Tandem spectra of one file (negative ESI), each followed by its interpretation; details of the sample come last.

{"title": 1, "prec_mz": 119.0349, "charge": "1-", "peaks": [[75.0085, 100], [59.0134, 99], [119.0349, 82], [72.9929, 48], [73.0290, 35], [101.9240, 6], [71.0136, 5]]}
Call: The ion is C4H7O4-. Class: Organooxygen compounds. Confidence 1.00.
Assigned peaks: 59.0134 = C2H3O2- loss of C2H4O2; 71.0136 = C3H3O2- loss of CH4O2; 72.9929 = C2HO3- loss of C2H6O; 73.0290 = C3H5O2- loss of CH2O2; 75.0085 = C2H3O3- loss of C2H4O; 119.0349 = precursor

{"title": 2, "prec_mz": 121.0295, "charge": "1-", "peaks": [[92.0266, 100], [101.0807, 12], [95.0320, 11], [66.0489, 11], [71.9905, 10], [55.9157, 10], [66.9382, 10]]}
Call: Ion C7H5O2-, likely [M-H]- of C7H6O2; structure open. Class: Organooxygen compounds. Confidence 0.98.
Possible structures for C7H6O2 [M-H]- (probability): 2-Hydroxybenzaldehyde, O=Cc1ccccc1O (0.30); 4-hydroxybenzaldehyde, O=Cc1ccc(O)cc1 (0.06); other (0.64)
Assigned peaks: 92.0266 = C6H4O-•

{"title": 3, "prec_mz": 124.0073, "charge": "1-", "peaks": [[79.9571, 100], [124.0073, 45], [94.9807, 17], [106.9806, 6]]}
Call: Best structure, with high confidence: Taurine, NCCS(=O)(=O)O (C2H7NO3S, [M-H]-). Class: Organic sulfonic acids and derivatives. Confidence 0.92.
Possible structures for C2H7NO3S [M-H]- (probability): Taurine, NCCS(=O)(=O)O (0.92); other (0.08)
Assigned peaks: 94.9807 = CH3O3S- loss of CH3N; 106.9806 = C2H3O3S- loss of NH3; 124.0073 = precursor

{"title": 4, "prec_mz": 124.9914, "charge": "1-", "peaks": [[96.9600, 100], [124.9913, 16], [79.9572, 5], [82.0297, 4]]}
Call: Best structure, with high confidence: Ethyl sulfate, CCOS(=O)(=O)O (C2H6O4S, [M-H]-). Class: Organic sulfuric acids and derivatives. Confidence 0.96.
Possible structures for C2H6O4S [M-H]- (probability): Ethyl sulfate, CCOS(=O)(=O)O (0.96); other (0.04)
Assigned peaks: 96.9600 = HO4S- hydrogen sulfate; 124.9913 = precursor

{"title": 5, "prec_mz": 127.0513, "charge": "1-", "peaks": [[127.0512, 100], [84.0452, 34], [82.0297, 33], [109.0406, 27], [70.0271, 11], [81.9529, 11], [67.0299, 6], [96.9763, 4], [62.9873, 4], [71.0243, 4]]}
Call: The ion is C5H7N2O2-. Confidence 1.00.
Assigned peaks: 67.0299 = C3H3N2- loss of C2H4O2; 71.0243 = C2H3N2O- loss of C3H4O; 82.0297 = C4H4NO- loss of CH3NO; 84.0452 = C4H6NO- loss of HNCO; 109.0406 = C5H5N2O- loss of H2O; 127.0512 = precursor

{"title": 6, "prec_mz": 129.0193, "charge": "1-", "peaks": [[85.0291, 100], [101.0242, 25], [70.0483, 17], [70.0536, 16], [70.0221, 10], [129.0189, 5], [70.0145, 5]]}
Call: Ion C5H5O4-, likely [M-H]- of C5H6O4; structure open. Confidence 0.97.
Assigned peaks: 85.0291 = C4H5O2- loss of CO2; 101.0242 = C4H5O3- loss of CO; 129.0189 = precursor

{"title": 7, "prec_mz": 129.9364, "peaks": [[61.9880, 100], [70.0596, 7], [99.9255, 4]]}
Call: Not annotated.

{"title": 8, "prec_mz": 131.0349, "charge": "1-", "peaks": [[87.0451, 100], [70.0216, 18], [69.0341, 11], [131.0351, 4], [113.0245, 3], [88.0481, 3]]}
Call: Ion C5H7O4-, likely [M-H]- of C5H8O4; structure open. Class: Fatty Acyls. Confidence 0.97.
Possible structures for C5H8O4 [M-H]- (probability): Methylsuccinic acid, CC(CC(=O)O)C(=O)O (0.32); Glutaric acid, O=C(O)CCCC(=O)O (0.16); other (0.52)
Assigned peaks: 69.0341 = C4H5O- loss of CH2O3; 87.0451 = C4H7O2- loss of CO2; 131.0351 = precursor

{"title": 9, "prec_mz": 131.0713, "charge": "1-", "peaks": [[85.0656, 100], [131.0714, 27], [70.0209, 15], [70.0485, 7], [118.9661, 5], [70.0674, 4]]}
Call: The ion is C6H11O3-. Confidence 1.00.
Assigned peaks: 85.0656 = C5H9O- loss of CH2O2; 131.0714 = precursor

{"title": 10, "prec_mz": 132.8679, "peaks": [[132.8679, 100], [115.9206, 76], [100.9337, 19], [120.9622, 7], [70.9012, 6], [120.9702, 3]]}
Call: Not annotated.

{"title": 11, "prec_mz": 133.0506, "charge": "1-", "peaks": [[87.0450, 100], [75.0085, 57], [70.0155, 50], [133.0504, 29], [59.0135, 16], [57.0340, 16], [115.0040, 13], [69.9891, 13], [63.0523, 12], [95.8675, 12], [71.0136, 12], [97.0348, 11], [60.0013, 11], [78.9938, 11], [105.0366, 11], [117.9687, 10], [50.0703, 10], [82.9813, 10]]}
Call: The ion is C5H9O4-. Confidence 0.98.
Assigned peaks: 57.0340 = C3H5O- loss of C2H4O3; 59.0135 = C2H3O2- loss of C3H6O2; 71.0136 = C3H3O2- loss of C2H6O2; 75.0085 = C2H3O3- loss of C3H6O; 87.0450 = C4H7O2- loss of CH2O2; 133.0504 = precursor

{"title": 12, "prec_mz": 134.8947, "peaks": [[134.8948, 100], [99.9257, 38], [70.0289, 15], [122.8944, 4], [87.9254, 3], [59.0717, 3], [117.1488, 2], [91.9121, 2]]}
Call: No annotation.

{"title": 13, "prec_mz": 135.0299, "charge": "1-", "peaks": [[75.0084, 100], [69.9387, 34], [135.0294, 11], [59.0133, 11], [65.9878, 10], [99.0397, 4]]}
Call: The ion is C4H7O5-. Class: Organooxygen compounds. Confidence 1.00.
Assigned peaks: 59.0133 = C2H3O2- loss of C2H4O3; 75.0084 = C2H3O3- loss of C2H4O2; 135.0294 = precursor

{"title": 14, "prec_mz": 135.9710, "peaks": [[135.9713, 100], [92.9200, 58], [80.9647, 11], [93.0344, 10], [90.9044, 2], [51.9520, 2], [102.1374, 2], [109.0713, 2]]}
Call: No confident match or formula.

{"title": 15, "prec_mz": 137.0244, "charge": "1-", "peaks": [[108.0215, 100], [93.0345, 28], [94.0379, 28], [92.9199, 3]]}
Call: Ion C7H5O3-, likely [M-H]- of C7H6O3; structure open. Confidence 0.98.
Possible structures for C7H6O3 [M-H]- (probability): (4-hydroxyphenyl) formate, O=COc1ccc(O)cc1 (0.06); 2,5-Dihydroxybenzaldehyde, O=Cc1cc(O)ccc1O (0.04); 2,3-Dihydroxybenzaldehyde, O=Cc1cccc(O)c1O (0.03); other (0.87)
Assigned peaks: 93.0345 = C6H5O- loss of CO2; 108.0215 = C6H4O2-•

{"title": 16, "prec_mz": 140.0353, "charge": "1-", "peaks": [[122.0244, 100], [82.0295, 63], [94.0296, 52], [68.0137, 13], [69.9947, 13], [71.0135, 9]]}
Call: The ion is C6H6NO3-. Confidence 1.00.
Assigned peaks: 68.0137 = C3H2NO- loss of C3H4O2; 71.0135 = C3H3O2- loss of C3H3NO; 82.0295 = C4H4NO- loss of C2H2O2; 94.0296 = C5H4NO- loss of CH2O2; 122.0244 = C6H4NO2- loss of H2O

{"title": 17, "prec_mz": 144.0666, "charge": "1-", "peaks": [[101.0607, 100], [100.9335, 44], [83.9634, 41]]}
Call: Ion C6H10NO3-, likely [M-H]- of C6H11NO3; structure open. Confidence 0.91.
Assigned peaks: 101.0607 = C5H9O2- loss of HNCO

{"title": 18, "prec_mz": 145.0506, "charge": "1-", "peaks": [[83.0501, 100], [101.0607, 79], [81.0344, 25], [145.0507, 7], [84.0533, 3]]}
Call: The ion is C6H9O4-. Class: Fatty Acyls. Confidence 1.00.
Assigned peaks: 81.0344 = C5H5O- loss of CH2O2 + H2O; 83.0501 = C5H7O- loss of CH2O3; 101.0607 = C5H9O2- loss of CO2; 145.0507 = precursor

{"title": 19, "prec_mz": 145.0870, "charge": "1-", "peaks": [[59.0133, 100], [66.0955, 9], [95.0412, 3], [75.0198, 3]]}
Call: The ion is C7H13O3-. Confidence 0.99.
Assigned peaks: 59.0133 = C2H3O2- loss of C5H10O

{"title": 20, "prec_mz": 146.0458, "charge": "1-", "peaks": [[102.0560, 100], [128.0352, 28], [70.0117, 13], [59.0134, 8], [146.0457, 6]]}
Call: Level 4: C5H9NO4 | [M-H]-.
Assigned peaks: 59.0134 = C2H3O2- loss of C3H5NO2; 102.0560 = C4H8NO2- loss of CO2; 128.0352 = C5H6NO3- loss of H2O; 146.0457 = precursor

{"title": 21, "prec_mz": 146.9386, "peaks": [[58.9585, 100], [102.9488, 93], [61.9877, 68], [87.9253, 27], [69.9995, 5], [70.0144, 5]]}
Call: Unknown.

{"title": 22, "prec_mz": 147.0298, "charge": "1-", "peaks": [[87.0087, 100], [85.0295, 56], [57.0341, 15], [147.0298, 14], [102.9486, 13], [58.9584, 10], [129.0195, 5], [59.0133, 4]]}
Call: The ion is C5H7O5-. Confidence 1.00.
Assigned peaks: 57.0341 = C3H5O- loss of C2H2O4; 85.0295 = C4H5O2- loss of CH2O3; 87.0087 = C3H3O3- loss of C2H4O2; 129.0195 = C5H5O4- loss of H2O; 147.0298 = precursor

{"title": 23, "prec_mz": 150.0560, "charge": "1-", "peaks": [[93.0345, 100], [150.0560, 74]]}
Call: Ion C8H8NO2-, likely [M-H]- of C8H9NO2; structure open. Confidence 0.98.
Assigned peaks: 93.0345 = C6H5O- loss of C2H3NO; 150.0560 = precursor

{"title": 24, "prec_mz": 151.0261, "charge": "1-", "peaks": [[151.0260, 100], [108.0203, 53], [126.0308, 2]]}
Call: Ion C5H3N4O2-, likely [M-H]- of C5H4N4O2; structure open. Confidence 0.99.
Possible structures for C5H4N4O2 [M-H]- (probability): Oxypurinol, O=c1nc2[nH][nH]cc-2c(=O)[nH]1 (0.47); other (0.53)
Assigned peaks: 108.0203 = C4H2N3O- loss of HNCO; 151.0260 = precursor

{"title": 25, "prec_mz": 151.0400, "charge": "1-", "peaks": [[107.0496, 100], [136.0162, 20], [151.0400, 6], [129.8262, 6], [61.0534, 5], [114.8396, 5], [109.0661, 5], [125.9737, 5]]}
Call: Ion C8H7O3-, likely [M-H]- of C8H8O3; structure open. Confidence 0.95.
Possible structures for C8H8O3 [M-H]- (probability): 4-hydroxyphenylacetic acid, O=C(O)Cc1ccc(O)cc1 (0.19); Mandelic acid, O=C(O)C(O)c1ccccc1 (0.03); other (0.78)
Assigned peaks: 107.0496 = C7H7O- loss of CO2; 136.0162 = C7H4O3-•; 151.0400 = precursor

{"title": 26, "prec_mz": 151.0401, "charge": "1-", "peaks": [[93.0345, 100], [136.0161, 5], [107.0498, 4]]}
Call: Ion C8H7O3-, likely [M-H]- of C8H8O3; structure open. Confidence 0.97.
Possible structures for C8H8O3 [M-H]- (probability): Phenoxyacetic acid, O=C(O)COc1ccccc1 (0.21); other (0.79)
Assigned peaks: 93.0345 = C6H5O- loss of C2H2O2; 107.0498 = C7H7O- loss of CO2

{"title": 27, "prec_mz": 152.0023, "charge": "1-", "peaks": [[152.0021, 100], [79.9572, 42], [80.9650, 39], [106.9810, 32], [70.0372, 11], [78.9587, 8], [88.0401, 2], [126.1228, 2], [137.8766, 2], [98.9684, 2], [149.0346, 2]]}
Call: Ion C3H6NO4S-, likely [M-H]- of C3H7NO4S; structure open. Class: Organic sulfonic acids and derivatives. Confidence 0.97.
Possible structures for C3H7NO4S [M-H]- (probability): 2-formamidoethanesulfonic acid, O=CNCCS(=O)(=O)O (in silico) (0.19); other (0.81)
Assigned peaks: 80.9650 = HO3S- loss of C3H5NO; 88.0401 = C3H6NO2- loss of O2S; 106.9810 = C2H3O3S- loss of CH3NO; 152.0021 = precursor

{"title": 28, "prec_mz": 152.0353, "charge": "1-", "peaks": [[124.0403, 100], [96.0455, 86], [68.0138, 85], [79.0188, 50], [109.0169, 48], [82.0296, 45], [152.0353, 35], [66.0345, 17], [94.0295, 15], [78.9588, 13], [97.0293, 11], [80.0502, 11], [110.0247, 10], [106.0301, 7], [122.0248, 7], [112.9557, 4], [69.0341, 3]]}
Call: The ion is C7H6NO3-. Confidence 1.00.
Assigned peaks: 66.0345 = C4H4N- loss of C3H2O3; 68.0138 = C3H2NO- loss of C4H4O2; 79.0188 = C5H3O- loss of C2H3NO2; 80.0502 = C5H6N- loss of C2O3; 82.0296 = C4H4NO- loss of C3H2O2; 94.0295 = C5H4NO- loss of C2H2O2; 96.0455 = C5H6NO- loss of C2O2; 97.0293 = C5H5O2- loss of C2HNO; 106.0301 = C6H4NO- loss of CH2O2; 109.0169 = C5H3NO2-•; 110.0247 = C5H4NO2- loss of C2H2O; 122.0248 = C6H4NO2- loss of CH2O; 124.0403 = C6H6NO2- loss of CO; 152.0353 = precursor

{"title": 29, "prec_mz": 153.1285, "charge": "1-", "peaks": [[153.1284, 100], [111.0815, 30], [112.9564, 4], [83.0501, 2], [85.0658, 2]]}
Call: Ion C10H17O-, likely [M-H]- of C10H18O; structure open. Confidence 0.99.
Possible structures for C10H18O [M-H]- (probability): menthone, CC1CCC(C(C)C)C(=O)C1 (0.22); 2-cyclopentylpent-4-en-2-ol, C=CCC(C)(O)C1CCCC1 (0.05); 4-propan-2-ylhepta-1,6-dien-4-ol, C=CCC(O)(CC=C)C(C)C (0.04); 4-propylhepta-1,6-dien-4-ol, C=CCC(O)(CC=C)CCC (0.04); other (0.65)
Assigned peaks: 83.0501 = C5H7O- loss of C5H10; 85.0658 = C5H9O- loss of C5H8; 111.0815 = C7H11O- loss of C3H6; 153.1284 = precursor
